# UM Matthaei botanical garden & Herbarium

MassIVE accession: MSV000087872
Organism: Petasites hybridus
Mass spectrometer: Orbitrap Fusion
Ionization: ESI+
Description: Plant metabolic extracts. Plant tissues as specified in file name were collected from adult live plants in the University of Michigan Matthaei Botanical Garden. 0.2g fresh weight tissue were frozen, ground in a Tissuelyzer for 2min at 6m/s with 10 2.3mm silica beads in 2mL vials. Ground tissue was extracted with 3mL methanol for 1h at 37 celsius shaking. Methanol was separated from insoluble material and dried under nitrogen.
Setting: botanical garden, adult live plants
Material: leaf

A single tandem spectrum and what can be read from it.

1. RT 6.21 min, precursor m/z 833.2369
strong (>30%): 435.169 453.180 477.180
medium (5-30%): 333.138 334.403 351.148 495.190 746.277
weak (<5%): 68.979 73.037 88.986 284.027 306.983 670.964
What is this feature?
No confident match or formula.
